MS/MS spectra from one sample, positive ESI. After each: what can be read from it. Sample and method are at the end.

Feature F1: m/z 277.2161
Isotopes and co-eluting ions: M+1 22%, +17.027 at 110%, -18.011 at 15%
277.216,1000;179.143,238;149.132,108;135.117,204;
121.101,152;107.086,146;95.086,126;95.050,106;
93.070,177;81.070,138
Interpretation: Ion formula C18H29O2+; adduct and structure open. Confidence 1.00. Retention 1.6 min.
Assigned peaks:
81.070: C6H9+ (C12H20O2 lost)
93.070: C7H9+ (C11H20O2 lost)
95.050: C6H7O+ (C12H22O lost)
95.086: C7H11+ (C11H18O2 lost)
107.086: C8H11+ (C10H18O2 lost)
121.101: C9H13+ (C9H16O2 lost)
135.117: C10H15+ (C8H14O2 lost)
149.132: C11H17+ (C7H12O2 lost)
179.143: C12H19O+ (C6H10O lost)
277.216: C18H29O2+ precursor

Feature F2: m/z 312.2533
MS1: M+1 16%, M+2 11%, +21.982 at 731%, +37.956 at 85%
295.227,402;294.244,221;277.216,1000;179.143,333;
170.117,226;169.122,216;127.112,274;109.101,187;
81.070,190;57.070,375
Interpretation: Ion formula C18H34NO3+; adduct and structure open. Confidence 1.00. Retention 1.7 min.
Assigned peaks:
57.070: C4H9+
81.070: C6H9+
109.101: C8H13+
127.112: C8H15O+ (C10H19NO2 lost)
169.122: C10H17O2+ (C8H17NO lost)
179.143: C12H19O+ (C6H15NO2 lost)
277.216: C18H29O2+ (H2O + NH3 lost)
294.244: C18H32NO2+ (H2O lost)
295.227: C18H31O3+ (NH3 lost)

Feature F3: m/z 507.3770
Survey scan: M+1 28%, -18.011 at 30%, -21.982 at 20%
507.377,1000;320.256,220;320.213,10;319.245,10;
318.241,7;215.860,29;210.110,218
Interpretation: Ion formula C27H52N2NaO5+; adduct and structure open. Another ion of the same compound would help confirm this. Confidence 0.91. Retention 1.7 min.
Assigned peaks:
210.110: C9H17NNaO3+
320.256: C18H35NNaO2+ (C9H17NO3 lost)
507.377: C27H52N2NaO5+ precursor

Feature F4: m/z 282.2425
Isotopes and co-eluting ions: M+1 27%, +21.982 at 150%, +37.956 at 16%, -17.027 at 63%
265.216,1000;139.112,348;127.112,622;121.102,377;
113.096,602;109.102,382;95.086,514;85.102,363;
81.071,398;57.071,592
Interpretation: Ion formula C17H32NO2+; adduct and structure open. Confidence 0.95. Retention 1.7 min.
Assigned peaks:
57.071: C4H9+
81.071: C6H9+
85.102: C6H13+ (C11H19NO2 lost)
95.086: C7H11+ (C10H21NO2 lost)
109.102: C8H13+ (C9H19NO2 lost)
113.096: C7H13O+ (C10H19NO lost)
121.102: C9H13+ (C8H19NO2 lost)
127.112: C8H15O+ (C9H17NO lost)
139.112: C9H15O+ (C8H17NO lost)
265.216: C17H29O2+ (NH3 lost)

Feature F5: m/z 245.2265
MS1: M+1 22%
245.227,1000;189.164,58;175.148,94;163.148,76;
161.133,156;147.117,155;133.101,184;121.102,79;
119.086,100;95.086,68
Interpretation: Ion formula C18H29+; adduct and structure open. Confidence 1.00. Retention 1.7 min.
Assigned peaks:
95.086: C7H11+ (C11H18 lost)
119.086: C9H11+ (C9H18 lost)
121.102: C9H13+ (C9H16 lost)
133.101: C10H13+ (C8H16 lost)
147.117: C11H15+ (C7H14 lost)
161.133: C12H17+ (C6H12 lost)
163.148: C12H19+ (C6H10 lost)
175.148: C13H19+ (C5H10 lost)
189.164: C14H21+ (C4H8 lost)
245.227: C18H29+ precursor

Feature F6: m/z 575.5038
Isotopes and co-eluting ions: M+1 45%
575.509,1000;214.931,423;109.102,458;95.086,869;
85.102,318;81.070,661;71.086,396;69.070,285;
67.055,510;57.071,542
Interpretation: Formula only (level 4): ion C37H67O4+; adduct uncertain. Retention 1.7 min.
Assigned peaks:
57.071: C4H9+
67.055: C5H7+
69.070: C5H9+
71.086: C5H11+
81.070: C6H9+
85.102: C6H13+
95.086: C7H11+
109.102: C8H13+
575.509: C37H67O4+ precursor

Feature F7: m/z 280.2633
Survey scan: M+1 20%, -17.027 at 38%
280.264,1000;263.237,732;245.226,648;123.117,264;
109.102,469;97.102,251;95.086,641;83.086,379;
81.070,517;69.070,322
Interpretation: Ion formula C18H34NO+; adduct and structure open. Likely class: Fatty Acyls. Confidence 1.00. Retention 1.8 min.
Assigned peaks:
69.070: C5H9+
81.070: C6H9+ (C12H25NO lost)
83.086: C6H11+ (C12H23NO lost)
95.086: C7H11+ (C11H23NO lost)
97.102: C7H13+ (C11H21NO lost)
109.102: C8H13+ (C10H21NO lost)
123.117: C9H15+ (C9H19NO lost)
245.226: C18H29+ (H2O + NH3 lost)
263.237: C18H31O+ (NH3 lost)
280.264: C18H34NO+ precursor

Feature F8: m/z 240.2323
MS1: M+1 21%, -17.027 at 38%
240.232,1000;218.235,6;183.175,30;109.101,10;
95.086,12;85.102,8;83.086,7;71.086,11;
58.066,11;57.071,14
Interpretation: Ion formula C15H30NO+; adduct and structure open. Confidence 1.00. Retention 1.8 min.
Assigned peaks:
57.071: C4H9+ (C11H21NO lost)
58.066: C3H8N+ (C12H22O lost)
71.086: C5H11+ (C10H19NO lost)
83.086: C6H11+ (C9H19NO lost)
85.102: C6H13+ (C9H17NO lost)
95.086: C7H11+ (C8H19NO lost)
109.101: C8H13+ (C7H17NO lost)
183.175: C12H23O+ (C3H7N lost)
240.232: C15H30NO+ precursor

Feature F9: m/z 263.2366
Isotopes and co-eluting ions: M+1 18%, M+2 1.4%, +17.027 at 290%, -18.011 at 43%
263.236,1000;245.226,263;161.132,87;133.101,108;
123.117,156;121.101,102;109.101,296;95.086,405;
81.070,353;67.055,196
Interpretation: Ion formula C18H31O+; adduct and structure open. Likely class: Fatty Acyls. Confidence 1.00. Retention 1.8 min.
Assigned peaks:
67.055: C5H7+ (C13H24O lost)
81.070: C6H9+ (C12H22O lost)
95.086: C7H11+ (C11H20O lost)
109.101: C8H13+ (C10H18O lost)
121.101: C9H13+ (C9H18O lost)
123.117: C9H15+ (C9H16O lost)
133.101: C10H13+ (C8H18O lost)
161.132: C12H17+ (C6H14O lost)
245.226: C18H29+ (H2O lost)
263.236: C18H31O+ precursor

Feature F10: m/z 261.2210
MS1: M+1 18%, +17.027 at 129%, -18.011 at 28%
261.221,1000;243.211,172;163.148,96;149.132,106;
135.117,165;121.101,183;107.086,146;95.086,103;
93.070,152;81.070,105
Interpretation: Ion formula C18H29O+; adduct and structure open. Likely class: Fatty Acyls. Confidence 1.00. Retention 1.8 min.
Assigned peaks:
81.070: C6H9+ (C12H20O lost)
93.070: C7H9+ (C11H20O lost)
95.086: C7H11+ (C11H18O lost)
107.086: C8H11+ (C10H18O lost)
121.101: C9H13+ (C9H16O lost)
135.117: C10H15+ (C8H14O lost)
149.132: C11H17+ (C7H12O lost)
163.148: C12H19+ (C6H10O lost)
243.211: C18H27+ (H2O lost)
261.221: C18H29O+ precursor

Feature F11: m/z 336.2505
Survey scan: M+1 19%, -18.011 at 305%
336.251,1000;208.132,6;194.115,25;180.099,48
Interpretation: Ion formula C18H35NNaO3+; adduct and structure open. Another ion of the same compound would help confirm this. Confidence 0.93. Retention 1.8 min.
Assigned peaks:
180.099: C8H15NNaO2+ (C10H20O lost)
194.115: C9H17NNaO2+ (C9H18O lost)
208.132: C10H19NNaO2+ (C8H16O lost)
336.251: C18H35NNaO3+ precursor

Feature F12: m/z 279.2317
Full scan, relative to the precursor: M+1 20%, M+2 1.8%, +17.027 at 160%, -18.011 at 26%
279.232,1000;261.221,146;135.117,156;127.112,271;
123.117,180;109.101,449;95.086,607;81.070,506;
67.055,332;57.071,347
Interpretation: Ion formula C18H31O2+; adduct and structure open. Likely class: Fatty Acyls. Confidence 1.00. Retention 1.8 min.
Assigned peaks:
57.071: C4H9+
67.055: C5H7+
81.070: C6H9+ (C12H22O2 lost)
95.086: C7H11+ (C11H20O2 lost)
109.101: C8H13+ (C10H18O2 lost)
123.117: C9H15+ (C9H16O2 lost)
127.112: C8H15O+ (C10H16O lost)
135.117: C10H15+ (C8H16O2 lost)
261.221: C18H29O+ (H2O lost)
279.232: C18H31O2+ precursor

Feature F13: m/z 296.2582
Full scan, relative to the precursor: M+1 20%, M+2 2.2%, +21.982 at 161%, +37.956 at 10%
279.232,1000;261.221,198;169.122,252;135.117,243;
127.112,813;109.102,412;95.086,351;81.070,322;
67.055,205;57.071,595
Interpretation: Ion formula C18H34NO2+; adduct and structure open. Confidence 0.99. Retention 1.9 min.
Assigned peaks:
57.071: C4H9+
67.055: C5H7+
81.070: C6H9+
95.086: C7H11+
109.102: C8H13+ (C10H21NO2 lost)
127.112: C8H15O+ (C10H19NO lost)
135.117: C10H15+ (C8H19NO2 lost)
169.122: C10H17O2+ (C8H17N lost)
279.232: C18H31O2+ (NH3 lost)

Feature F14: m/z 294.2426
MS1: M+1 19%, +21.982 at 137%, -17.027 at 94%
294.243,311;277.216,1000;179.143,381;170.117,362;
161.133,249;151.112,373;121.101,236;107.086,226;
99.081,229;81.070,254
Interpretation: Ion formula C18H32NO2+; adduct and structure open. Confidence 1.00. Retention 1.9 min.
Assigned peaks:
81.070: C6H9+
99.081: C6H11O+ (C12H21NO lost)
107.086: C8H11+ (C10H21NO2 lost)
121.101: C9H13+ (C9H19NO2 lost)
151.112: C10H15O+ (C8H17NO lost)
161.133: C12H17+ (C6H15NO2 lost)
170.117: C9H16NO2+ (C9H16 lost)
179.143: C12H19O+ (C6H13NO lost)
277.216: C18H29O2+ (NH3 lost)
294.243: C18H32NO2+ precursor

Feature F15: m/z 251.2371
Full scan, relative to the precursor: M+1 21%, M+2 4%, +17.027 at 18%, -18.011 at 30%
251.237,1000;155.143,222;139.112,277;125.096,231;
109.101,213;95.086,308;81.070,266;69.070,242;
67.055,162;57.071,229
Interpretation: Ion formula C17H31O+; adduct and structure open. Confidence 1.00. Retention 1.9 min.
Assigned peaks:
57.071: C4H9+ (C13H22O lost)
67.055: C5H7+ (C12H24O lost)
69.070: C5H9+ (C12H22O lost)
81.070: C6H9+ (C11H22O lost)
95.086: C7H11+ (C10H20O lost)
109.101: C8H13+ (C9H18O lost)
125.096: C8H13O+ (C9H18 lost)
139.112: C9H15O+ (C8H16 lost)
155.143: C10H19O+ (C7H12 lost)
251.237: C17H31O+ precursor

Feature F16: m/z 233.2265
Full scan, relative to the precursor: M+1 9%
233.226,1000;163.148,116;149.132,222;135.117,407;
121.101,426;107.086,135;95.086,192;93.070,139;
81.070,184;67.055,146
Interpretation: Ion formula C17H29+; adduct and structure open. Confidence 1.00. Retention 1.9 min.
Assigned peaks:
67.055: C5H7+ (C12H22 lost)
81.070: C6H9+ (C11H20 lost)
93.070: C7H9+ (C10H20 lost)
95.086: C7H11+ (C10H18 lost)
107.086: C8H11+ (C9H18 lost)
121.101: C9H13+ (C8H16 lost)
135.117: C10H15+ (C7H14 lost)
149.132: C11H17+ (C6H12 lost)
163.148: C12H19+ (C5H10 lost)
233.226: C17H29+ precursor

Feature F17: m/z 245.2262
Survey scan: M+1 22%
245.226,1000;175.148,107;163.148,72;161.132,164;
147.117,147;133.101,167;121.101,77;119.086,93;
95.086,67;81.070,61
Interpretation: Ion formula C18H29+; adduct and structure open. Confidence 1.00. Retention 1.9 min.
Assigned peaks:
81.070: C6H9+ (C12H20 lost)
95.086: C7H11+ (C11H18 lost)
119.086: C9H11+ (C9H18 lost)
121.101: C9H13+ (C9H16 lost)
133.101: C10H13+ (C8H16 lost)
147.117: C11H15+ (C7H14 lost)
161.132: C12H17+ (C6H12 lost)
163.148: C12H19+ (C6H10 lost)
175.148: C13H19+ (C5H10 lost)
245.226: C18H29+ precursor

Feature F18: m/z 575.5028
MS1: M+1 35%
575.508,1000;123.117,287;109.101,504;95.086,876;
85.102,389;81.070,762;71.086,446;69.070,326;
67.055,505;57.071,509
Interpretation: Ion formula C37H67O4+; adduct and structure open. Likely class: Glycerolipids. Confidence 1.00. Retention 1.9 min.
Assigned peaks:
57.071: C4H9+
67.055: C5H7+
69.070: C5H9+
71.086: C5H11+
81.070: C6H9+
85.102: C6H13+
95.086: C7H11+
109.101: C8H13+
123.117: C9H15+
575.508: C37H67O4+ precursor

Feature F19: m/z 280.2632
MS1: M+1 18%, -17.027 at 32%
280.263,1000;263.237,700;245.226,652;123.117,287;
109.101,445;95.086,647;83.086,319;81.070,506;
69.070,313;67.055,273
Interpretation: Ion formula C18H34NO+; adduct and structure open. Likely class: Fatty Acyls. Confidence 1.00. Retention 1.9 min.
Assigned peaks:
67.055: C5H7+
69.070: C5H9+
81.070: C6H9+ (C12H25NO lost)
83.086: C6H11+ (C12H23NO lost)
95.086: C7H11+ (C11H23NO lost)
109.101: C8H13+ (C10H21NO lost)
123.117: C9H15+ (C9H19NO lost)
245.226: C18H29+ (H2O + NH3 lost)
263.237: C18H31O+ (NH3 lost)
280.263: C18H34NO+ precursor

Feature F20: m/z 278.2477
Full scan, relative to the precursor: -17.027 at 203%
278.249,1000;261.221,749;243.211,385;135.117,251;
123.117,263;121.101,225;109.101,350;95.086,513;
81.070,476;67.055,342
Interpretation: Ion formula C18H32NO+; adduct and structure open. Confidence 0.96. Retention 1.9 min.
Assigned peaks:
67.055: C5H7+
81.070: C6H9+ (C12H23NO lost)
95.086: C7H11+ (C11H21NO lost)
109.101: C8H13+ (C10H19NO lost)
121.101: C9H13+ (C9H19NO lost)
123.117: C9H15+ (C9H17NO lost)
135.117: C10H15+ (C8H17NO lost)
243.211: C18H27+ (H2O + NH3 lost)
261.221: C18H29O+ (NH3 lost)
278.249: C18H32NO+ precursor

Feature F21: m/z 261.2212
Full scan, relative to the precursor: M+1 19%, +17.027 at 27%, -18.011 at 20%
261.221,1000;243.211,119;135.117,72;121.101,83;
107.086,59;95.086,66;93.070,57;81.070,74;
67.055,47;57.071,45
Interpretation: Ion formula C18H29O+; adduct and structure open. Likely class: Fatty Acyls. Confidence 1.00. Retention 2.0 min.
Assigned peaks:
57.071: C4H9+
67.055: C5H7+ (C13H22O lost)
81.070: C6H9+ (C12H20O lost)
93.070: C7H9+ (C11H20O lost)
95.086: C7H11+ (C11H18O lost)
107.086: C8H11+ (C10H18O lost)
121.101: C9H13+ (C9H16O lost)
135.117: C10H15+ (C8H14O lost)
243.211: C18H27+ (H2O lost)
261.221: C18H29O+ precursor

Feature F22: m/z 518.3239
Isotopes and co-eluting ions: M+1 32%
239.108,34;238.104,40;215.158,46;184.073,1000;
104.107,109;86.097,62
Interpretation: Lipid: LPC 18:3 (C26H48NO7P, [M+H]+). Retention 2.0 min.
Assigned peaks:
86.097: C5H12N+
104.107: C5H14NO+
184.073: C5H15NO4P+

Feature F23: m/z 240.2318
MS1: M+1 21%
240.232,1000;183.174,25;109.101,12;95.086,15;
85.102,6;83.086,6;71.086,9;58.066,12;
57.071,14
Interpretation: Ion formula C15H30NO+; adduct and structure open. Confidence 1.00. Retention 2.0 min.
Assigned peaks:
57.071: C4H9+ (C11H21NO lost)
58.066: C3H8N+ (C12H22O lost)
71.086: C5H11+ (C10H19NO lost)
83.086: C6H11+ (C9H19NO lost)
85.102: C6H13+ (C9H17NO lost)
95.086: C7H11+ (C8H19NO lost)
109.101: C8H13+ (C7H17NO lost)
183.174: C12H23O+ (C3H7N lost)
240.232: C15H30NO+ precursor

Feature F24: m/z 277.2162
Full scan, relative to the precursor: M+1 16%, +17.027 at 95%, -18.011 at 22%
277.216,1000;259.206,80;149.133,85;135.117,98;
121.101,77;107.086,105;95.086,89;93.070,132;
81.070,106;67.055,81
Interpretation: Ion formula C18H29O2+; adduct and structure open. Confidence 1.00. Retention 2.0 min.
Assigned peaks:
67.055: C5H7+
81.070: C6H9+ (C12H20O2 lost)
93.070: C7H9+ (C11H20O2 lost)
95.086: C7H11+ (C11H18O2 lost)
107.086: C8H11+ (C10H18O2 lost)
121.101: C9H13+ (C9H16O2 lost)
135.117: C10H15+ (C8H14O2 lost)
149.133: C11H17+ (C7H12O2 lost)
259.206: C18H27O+ (H2O lost)
277.216: C18H29O2+ precursor

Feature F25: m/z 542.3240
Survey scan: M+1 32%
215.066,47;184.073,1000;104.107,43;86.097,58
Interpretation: Fragments are those of a lysophosphatidylcholine. Mass fits LPC 20:5, C28H48NO7P, as [M+H]+. Retention 2.0 min.
Assigned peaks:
86.097: C5H12N+
104.107: C5H14NO+
184.073: C5H15NO4P+

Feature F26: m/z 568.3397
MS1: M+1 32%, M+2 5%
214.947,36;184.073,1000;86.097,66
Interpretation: lysophosphatidylcholine; LPC 22:6; C30H50NO7P; [M+H]+. Retention 2.0 min.
Assigned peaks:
86.097: C5H12N+
184.073: C5H15NO4P+

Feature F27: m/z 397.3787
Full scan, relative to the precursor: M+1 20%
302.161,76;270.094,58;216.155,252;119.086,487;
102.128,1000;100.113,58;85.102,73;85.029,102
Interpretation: Ion formula C24H49N2O2+; adduct and structure open. Confidence 0.93. Retention 2.1 min.
Assigned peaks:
85.029: C4H5O2+
85.102: C6H13+
100.113: C6H14N+
102.128: C6H16N+
119.086: C9H11+

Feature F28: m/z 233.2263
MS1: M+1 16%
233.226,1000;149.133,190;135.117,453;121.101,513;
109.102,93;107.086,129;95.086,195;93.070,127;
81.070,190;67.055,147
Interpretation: Ion formula C17H29+; adduct and structure open. Confidence 1.00. Retention 2.1 min.
Assigned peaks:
67.055: C5H7+ (C12H22 lost)
81.070: C6H9+ (C11H20 lost)
93.070: C7H9+ (C10H20 lost)
95.086: C7H11+ (C10H18 lost)
107.086: C8H11+ (C9H18 lost)
109.102: C8H13+ (C9H16 lost)
121.101: C9H13+ (C8H16 lost)
135.117: C10H15+ (C7H14 lost)
149.133: C11H17+ (C6H12 lost)
233.226: C17H29+ precursor

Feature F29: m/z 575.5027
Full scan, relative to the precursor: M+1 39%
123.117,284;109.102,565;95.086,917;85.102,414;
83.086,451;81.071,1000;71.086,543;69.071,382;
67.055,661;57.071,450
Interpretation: Precursor ion composition C37H67O4+; no structure assigned. Retention 2.1 min.
Assigned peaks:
57.071: C4H9+
67.055: C5H7+
69.071: C5H9+
71.086: C5H11+
81.071: C6H9+
83.086: C6H11+
85.102: C6H13+
95.086: C7H11+
109.102: C8H13+
123.117: C9H15+

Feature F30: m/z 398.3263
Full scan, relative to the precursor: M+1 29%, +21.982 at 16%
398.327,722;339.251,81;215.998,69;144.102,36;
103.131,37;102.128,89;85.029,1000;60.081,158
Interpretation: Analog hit: CAR 14:0 | [M]+ | delta +26.0157 | +C2H2. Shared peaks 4, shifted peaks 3. Ion formula C23H44NO4+. Suggests C2H2 more (two carbons and a double bond). Treat the relationship as a lead only. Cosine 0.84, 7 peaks. Retention 2.1 min.
Assigned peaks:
60.081: C3H10N+
85.029: C4H5O2+
144.102: C7H14NO2+
398.327: C23H44NO4+ precursor

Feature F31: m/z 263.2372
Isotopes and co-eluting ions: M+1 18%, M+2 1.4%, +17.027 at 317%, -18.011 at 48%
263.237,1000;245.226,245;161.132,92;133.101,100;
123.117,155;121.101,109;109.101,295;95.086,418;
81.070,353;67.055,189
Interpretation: Ion formula C18H31O+; adduct and structure open. Likely class: Fatty Acyls. Confidence 1.00. Retention 2.2 min.
Assigned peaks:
67.055: C5H7+ (C13H24O lost)
81.070: C6H9+ (C12H22O lost)
95.086: C7H11+ (C11H20O lost)
109.101: C8H13+ (C10H18O lost)
121.101: C9H13+ (C9H18O lost)
123.117: C9H15+ (C9H16O lost)
133.101: C10H13+ (C8H18O lost)
161.132: C12H17+ (C6H14O lost)
245.226: C18H29+ (H2O lost)
263.237: C18H31O+ precursor

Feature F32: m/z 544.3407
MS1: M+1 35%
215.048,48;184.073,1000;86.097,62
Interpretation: Level 3: LPC 20:4 | C28H50NO7P | [M+H]+. Double-bond position and branching are not determined. Retention 2.2 min.
Assigned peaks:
86.097: C5H12N+
184.073: C5H15NO4P+
215.048: C9H12O4P+

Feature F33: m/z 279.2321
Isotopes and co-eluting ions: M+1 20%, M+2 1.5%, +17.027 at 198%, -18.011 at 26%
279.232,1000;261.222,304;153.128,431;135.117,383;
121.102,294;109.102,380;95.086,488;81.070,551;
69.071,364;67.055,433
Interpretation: Ion formula C18H31O2+; adduct and structure open. Likely class: Fatty Acyls. Confidence 1.00. Retention 2.2 min.
Assigned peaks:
67.055: C5H7+
69.071: C5H9+
81.070: C6H9+ (C12H22O2 lost)
95.086: C7H11+ (C11H20O2 lost)
109.102: C8H13+ (C10H18O2 lost)
121.102: C9H13+ (C9H18O2 lost)
135.117: C10H15+ (C8H16O2 lost)
153.128: C10H17O+ (C8H14O lost)
261.222: C18H29O+ (H2O lost)
279.232: C18H31O2+ precursor

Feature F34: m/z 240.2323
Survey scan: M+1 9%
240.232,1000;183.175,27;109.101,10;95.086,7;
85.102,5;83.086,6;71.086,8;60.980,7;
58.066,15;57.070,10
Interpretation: Ion formula C15H30NO+; adduct and structure open. Confidence 1.00. Retention 2.2 min.
Assigned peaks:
57.070: C4H9+ (C11H21NO lost)
58.066: C3H8N+ (C12H22O lost)
71.086: C5H11+ (C10H19NO lost)
83.086: C6H11+ (C9H19NO lost)
85.102: C6H13+ (C9H17NO lost)
95.086: C7H11+ (C8H19NO lost)
109.101: C8H13+ (C7H17NO lost)
183.175: C12H23O+ (C3H7N lost)
240.232: C15H30NO+ precursor

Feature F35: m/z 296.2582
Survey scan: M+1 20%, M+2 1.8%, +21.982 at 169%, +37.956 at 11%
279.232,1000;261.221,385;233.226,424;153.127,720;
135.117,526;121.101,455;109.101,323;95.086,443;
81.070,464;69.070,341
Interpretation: Ion formula C18H34NO2+; adduct and structure open. Confidence 1.00. Retention 2.2 min.
Assigned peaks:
69.070: C5H9+
81.070: C6H9+
95.086: C7H11+
109.101: C8H13+ (C10H21NO2 lost)
121.101: C9H13+ (C9H21NO2 lost)
135.117: C10H15+ (C8H19NO2 lost)
153.127: C10H17O+ (C8H17NO lost)
279.232: C18H31O2+ (NH3 lost)

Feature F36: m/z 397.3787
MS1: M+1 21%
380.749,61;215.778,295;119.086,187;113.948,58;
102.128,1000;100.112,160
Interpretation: Ion formula C24H49N2O2+; adduct and structure open. Confidence 0.93. Retention 2.3 min.
Assigned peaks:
100.112: C6H14N+
102.128: C6H16N+
119.086: C9H11+

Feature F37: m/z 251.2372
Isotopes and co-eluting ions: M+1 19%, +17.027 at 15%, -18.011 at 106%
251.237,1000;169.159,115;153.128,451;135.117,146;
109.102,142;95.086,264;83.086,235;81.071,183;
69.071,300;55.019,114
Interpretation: Ion formula C17H31O+; adduct and structure open. Likely class: Organooxygen compounds. Confidence 1.00. Retention 2.3 min.
Assigned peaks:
55.019: C3H3O+ (C14H28 lost)
69.071: C5H9+ (C12H22O lost)
81.071: C6H9+ (C11H22O lost)
83.086: C6H11+ (C11H20O lost)
95.086: C7H11+ (C10H20O lost)
109.102: C8H13+ (C9H18O lost)
135.117: C10H15+ (C7H16O lost)
153.128: C10H17O+ (C7H14 lost)
169.159: C11H21O+ (C6H10 lost)
251.237: C17H31O+ precursor

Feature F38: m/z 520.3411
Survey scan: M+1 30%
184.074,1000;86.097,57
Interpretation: Lipid: LPC 18:2 (C26H50NO7P, [M+H]+). Retention 2.3 min.
Assigned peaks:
86.097: C5H12N+
184.074: C5H15NO4P+

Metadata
Sample origin: Mus musculus
Acquired on: Thermo Q Exactive HF-X Orbitrap
Preparation in this study: Flash-frozen liver crushed, extracted with water/methanol/MTBE with EquiSplash internal standard, reconstituted in IPA; RP C18 BEH LC, positive/negative switching, top 5 DDA on Q Exactive.
Run details: strain: C57BL/6J; genotype: wild type; method: reversed phase C18 lipidomics, positive/negative switching; material: liver; extract: water/methanol/MTBE liquid-liquid partition
Data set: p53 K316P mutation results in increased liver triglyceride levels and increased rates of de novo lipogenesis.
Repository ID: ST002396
